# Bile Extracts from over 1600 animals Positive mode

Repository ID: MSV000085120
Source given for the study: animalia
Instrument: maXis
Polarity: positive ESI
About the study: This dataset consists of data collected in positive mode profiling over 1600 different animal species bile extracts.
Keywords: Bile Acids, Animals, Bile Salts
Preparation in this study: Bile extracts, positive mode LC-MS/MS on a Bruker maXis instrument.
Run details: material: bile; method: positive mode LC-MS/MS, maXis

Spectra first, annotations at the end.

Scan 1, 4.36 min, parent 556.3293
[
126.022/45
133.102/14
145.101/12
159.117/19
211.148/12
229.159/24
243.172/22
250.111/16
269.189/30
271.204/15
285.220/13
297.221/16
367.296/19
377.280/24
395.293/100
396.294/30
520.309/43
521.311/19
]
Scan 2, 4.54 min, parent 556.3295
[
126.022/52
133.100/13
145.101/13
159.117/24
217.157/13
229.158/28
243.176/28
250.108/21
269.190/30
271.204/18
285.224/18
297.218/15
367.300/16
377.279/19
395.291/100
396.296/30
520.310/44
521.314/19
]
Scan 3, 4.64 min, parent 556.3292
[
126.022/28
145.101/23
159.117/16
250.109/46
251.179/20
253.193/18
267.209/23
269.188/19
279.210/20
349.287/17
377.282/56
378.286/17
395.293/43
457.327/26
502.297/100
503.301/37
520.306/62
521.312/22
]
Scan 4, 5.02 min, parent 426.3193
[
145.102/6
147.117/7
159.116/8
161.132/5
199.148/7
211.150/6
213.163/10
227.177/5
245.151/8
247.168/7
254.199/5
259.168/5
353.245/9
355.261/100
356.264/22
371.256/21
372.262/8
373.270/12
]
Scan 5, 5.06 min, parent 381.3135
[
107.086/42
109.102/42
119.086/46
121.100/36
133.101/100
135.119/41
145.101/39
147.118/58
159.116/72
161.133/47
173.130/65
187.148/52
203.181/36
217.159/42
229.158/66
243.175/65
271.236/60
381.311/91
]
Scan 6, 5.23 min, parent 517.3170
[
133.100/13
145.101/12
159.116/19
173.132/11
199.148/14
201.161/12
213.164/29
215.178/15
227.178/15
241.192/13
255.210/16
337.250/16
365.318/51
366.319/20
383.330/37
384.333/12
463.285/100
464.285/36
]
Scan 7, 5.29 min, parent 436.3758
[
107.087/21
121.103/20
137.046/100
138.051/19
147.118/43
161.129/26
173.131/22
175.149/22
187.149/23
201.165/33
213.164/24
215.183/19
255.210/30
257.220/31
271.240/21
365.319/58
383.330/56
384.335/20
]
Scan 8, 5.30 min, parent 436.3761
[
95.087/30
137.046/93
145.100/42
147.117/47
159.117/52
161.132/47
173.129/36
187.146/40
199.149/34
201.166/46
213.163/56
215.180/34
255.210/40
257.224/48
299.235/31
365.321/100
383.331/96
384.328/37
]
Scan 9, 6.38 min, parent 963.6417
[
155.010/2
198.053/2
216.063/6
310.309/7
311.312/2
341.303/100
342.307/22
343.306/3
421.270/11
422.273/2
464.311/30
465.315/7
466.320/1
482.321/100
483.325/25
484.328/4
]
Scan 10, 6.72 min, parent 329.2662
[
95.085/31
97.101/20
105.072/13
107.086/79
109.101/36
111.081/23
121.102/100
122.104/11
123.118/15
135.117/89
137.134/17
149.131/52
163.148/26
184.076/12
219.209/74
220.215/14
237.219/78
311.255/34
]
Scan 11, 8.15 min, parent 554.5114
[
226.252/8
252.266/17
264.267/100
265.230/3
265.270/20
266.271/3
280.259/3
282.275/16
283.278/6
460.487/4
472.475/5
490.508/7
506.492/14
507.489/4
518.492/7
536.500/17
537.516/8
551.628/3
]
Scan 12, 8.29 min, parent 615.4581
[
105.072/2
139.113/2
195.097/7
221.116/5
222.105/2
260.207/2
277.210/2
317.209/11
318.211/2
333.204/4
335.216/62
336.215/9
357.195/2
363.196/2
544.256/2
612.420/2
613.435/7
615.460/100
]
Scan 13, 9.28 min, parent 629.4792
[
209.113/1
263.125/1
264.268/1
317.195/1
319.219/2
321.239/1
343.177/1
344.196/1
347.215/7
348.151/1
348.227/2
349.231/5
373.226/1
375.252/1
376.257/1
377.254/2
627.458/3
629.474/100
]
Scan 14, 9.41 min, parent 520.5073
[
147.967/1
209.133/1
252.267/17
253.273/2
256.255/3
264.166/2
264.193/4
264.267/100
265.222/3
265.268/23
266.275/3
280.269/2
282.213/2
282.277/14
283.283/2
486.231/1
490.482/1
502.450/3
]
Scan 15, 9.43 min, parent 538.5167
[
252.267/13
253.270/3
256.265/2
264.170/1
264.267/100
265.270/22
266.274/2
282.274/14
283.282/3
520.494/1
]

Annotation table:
1 (556.3293): Likely formula C29H49NO7S ([M+H]+, ion C29H50NO7S+).
Chance of each structure: CC(CCCC(C)C1CCC2C3C(O)CC4CC(=O)CCC4(C)C3CC(O)C12C)C(=O)NCCS(=O)(=O)O as [M+H]+ (in silico): 0.16; CC(CCCC(C)C1CC(O)C2C3CC(O)C4(O)CC(O)CCC4(C)C3CCC12C)C(=O)NCCS(=O)(=O)O as [M+H-H2O]+: 0.03; other: 0.81
Peaks: m/z 520.309 C29H46NO5S+ loss of 2 H2O; m/z 377.280 C27H37O+ loss of C2H13NO6S; m/z 367.296 C26H39O+ loss of C3H11NO6S; m/z 297.221 C21H29O+; m/z 285.220 C20H29O+; m/z 271.204 C19H27O+; m/z 269.189 C19H25O+; m/z 250.111 C10H20NO4S+; m/z 243.172 C17H23O+; m/z 229.159 C16H21O+; m/z 211.148 C16H19+; m/z 159.117 C12H15+; m/z 145.101 C11H13+; m/z 133.102 C10H13+; m/z 126.022 C2H8NO3S+
2 (556.3295): Likely formula C29H49NO7S ([M+H]+, ion C29H50NO7S+). Class: Steroids and steroid derivatives.
Chance of each structure: CC(CCCC(C)C1CCC2C3C(O)CC4CC(=O)CCC4(C)C3CC(O)C12C)C(=O)NCCS(=O)(=O)O as [M+H]+ (in silico): 0.16; CC(CCCC(C)C1CC(O)C2C3CC(O)C4(O)CC(O)CCC4(C)C3CCC12C)C(=O)NCCS(=O)(=O)O as [M+H-H2O]+: 0.03; other: 0.81
Peaks: m/z 520.310 C29H46NO5S+ loss of 2 H2O; m/z 395.291 C27H39O2+ loss of C2H11NO5S; m/z 297.218 C21H29O+; m/z 271.204 C19H27O+; m/z 229.158 C16H21O+; m/z 217.157 C15H21O+; m/z 159.117 C12H15+; m/z 145.101 C11H13+; m/z 133.100 C10H13+; m/z 126.022 C2H8NO3S+
3 (556.3292): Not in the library, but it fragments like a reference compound (CC(CCC(=O)NCCS(=O)(=O)O)C1CCC2C3C(O)CC4CC(=O)CCC4(C)C3CC(O)C12C) offset by +42.0470 = +C3H6. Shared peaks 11, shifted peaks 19. Likely C29H49NO7S, observed as [M+H]+. The formula is firmer than the structure.
Peaks: m/z 520.306 C29H46NO5S+ loss of 2 H2O; m/z 502.297 C29H44NO4S+ loss of 3 H2O; m/z 395.293 C27H39O2+ loss of C2H11NO5S; m/z 377.282 C27H37O+ loss of C2H13NO6S; m/z 269.188 C19H25O+; m/z 267.209 C20H27+; m/z 253.193 C19H25+; m/z 251.179 C19H23+; m/z 159.117 C12H15+; m/z 145.101 C11H13+; m/z 126.022 C2H8NO3S+
4 (426.3193): C24H40O5, [M+NH4]+: cholic acid or an isomer (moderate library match). CC(CCC(=O)O)C1CCC2C3C(O)CC4CC(O)CCC4(C)C3CC(O)C12C.
Peaks: m/z 373.270 C24H37O3+ loss of 2 H2O + NH3; m/z 355.261 C24H35O2+ loss of H9NO3; m/z 227.177 C17H23+ loss of C7H21NO5; m/z 213.163 C16H21+; m/z 211.150 C16H19+; m/z 199.148 C15H19+; m/z 161.132 C12H17+; m/z 159.116 C12H15+; m/z 147.117 C11H15+; m/z 145.102 C11H13+
5 (381.3135): Composition C27H41O+; not identified further. Class: Steroids and steroid derivatives.
Peaks: m/z 381.311 C27H41O+ (precursor); m/z 243.175 C17H23O+ loss of C10H18; m/z 229.158 C16H21O+ loss of C11H20; m/z 217.159 C15H21O+ loss of C12H20; m/z 203.181 C15H23+ loss of C12H18O; m/z 187.148 C14H19+ loss of C13H22O; m/z 173.130 C13H17+; m/z 161.133 C12H17+; m/z 159.116 C12H15+; m/z 147.118 C11H15+; m/z 145.101 C11H13+; m/z 133.101 C10H13+; m/z 121.100 C9H13+; m/z 119.086 C9H11+; m/z 109.102 C8H13+; m/z 107.086 C8H11+
6 (517.3170): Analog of 5beta-Cholestane-3alpha,7alpha,12alpha,26-tetrol (CC(CO)CCCC(C)C1CCC2C3C(O)CC4CC(O)CCC4(C)C3CC(O)C12C); mass difference +79.9568, +O3S. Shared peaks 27, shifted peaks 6. Ion C27H49O7S+, neutral C27H48O7S. The formula is firmer than the structure.
Peaks: m/z 463.285 C27H43O4S+ loss of 3 H2O; m/z 383.330 C24H47OS+ loss of C3H2O6; m/z 255.210 C19H27+; m/z 241.192 C18H25+; m/z 227.178 C17H23+; m/z 215.178 C16H23+; m/z 213.164 C16H21+; m/z 201.161 C15H21+; m/z 199.148 C15H19+; m/z 173.132 C13H17+; m/z 159.116 C12H15+; m/z 145.101 C11H13+; m/z 133.100 C10H13+
7 (436.3758): Composition C27H50NO3+; not identified further. Class: Steroids and steroid derivatives.
Peaks: m/z 383.330 C27H43O+ loss of 2 H2O + NH3; m/z 365.319 C27H41+ loss of H9NO3; m/z 213.164 C16H21+; m/z 201.165 C15H21+; m/z 187.149 C14H19+; m/z 175.149 C13H19+; m/z 173.131 C13H17+; m/z 147.118 C11H15+
8 (436.3761): Composition C27H50NO3+; not identified further. Class: Steroids and steroid derivatives.
Peaks: m/z 384.328 C26H42NO+ loss of CH8O2; m/z 383.331 C27H43O+ loss of 2 H2O + NH3; m/z 365.321 C27H41+ loss of H9NO3; m/z 215.180 C16H23+; m/z 213.163 C16H21+; m/z 199.149 C15H19+; m/z 187.146 C14H19+; m/z 161.132 C12H17+; m/z 159.117 C12H15+; m/z 147.117 C11H15+; m/z 145.100 C11H13+
9 (963.6417): Composition C46H97N2O14P2+; not identified further. Class: Glycerophospholipids.
Peaks: m/z 341.303 C21H41O3+; m/z 310.309 C20H40NO+
10 (329.2662): Likely formula C19H36O4 ([M+H]+, ion C19H37O4+). Class: Glycerolipids.
Peaks: m/z 311.255 C19H35O3+ loss of H2O; m/z 237.219 C16H29O+ loss of C3H8O3; m/z 219.209 C16H27+ loss of C3H10O4; m/z 163.148 C12H19+ loss of C7H18O4; m/z 149.131 C11H17+ loss of C8H20O4; m/z 137.134 C10H17+ loss of C9H20O4; m/z 135.117 C10H15+ loss of C9H22O4; m/z 123.118 C9H15+; m/z 121.102 C9H13+; m/z 111.081 C7H11O+; m/z 109.101 C8H13+; m/z 107.086 C8H11+; m/z 105.072 C8H9+; m/z 97.101 C7H13+; m/z 95.085 C7H11+
11 (554.5114): Likely formula C34H67NO4 ([M+H]+, ion C34H68NO4+). Class: Organooxygen compounds.
Peaks: m/z 536.500 C34H66NO3+ loss of H2O; m/z 518.492 C34H64NO2+ loss of 2 H2O; m/z 506.492 C33H64NO2+ loss of CH4O2; m/z 472.475 C29H62NO3+ loss of C5H6O; m/z 460.487 C32H62N+ loss of C2H6O4; m/z 264.267 C18H34N+; m/z 252.266 C17H34N+; m/z 226.252 C15H32N+
12 (615.4581): Likely formula C36H64O6 ([M+Na]+, ion C36H64NaO6+).
Peaks: m/z 615.460 C36H64NaO6+ (precursor); m/z 335.216 C18H32NaO4+; m/z 195.097 C9H16NaO3+
13 (629.4792): Formula only (level 4): C33H62F2N6OS, [M+H]+.
Peaks: m/z 629.474 C33H63F2N6OS+ (precursor); m/z 377.254 C18H35F2N4S+; m/z 375.252 C21H37F2OS+; m/z 373.226 C18H31F2N4S+; m/z 348.227 C17H32F2N3S+; m/z 264.268 C18H34N+
14 (520.5073): Cer 18:1;O2/16:0, C34H67NO3, [M+H-H2O]+; ceramide by its class-specific fragments.
Peaks: m/z 282.277 C18H36NO+; m/z 264.267 C18H34N+; m/z 252.267 C17H34N+
15 (538.5167): [M+H]+ of Cer 18:1;O2/16:0, C34H67NO3; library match, given at the level the spectrum supports.
Peaks: m/z 264.267 C18H34N+; m/z 256.265 C16H34NO+; m/z 252.267 C17H34N+
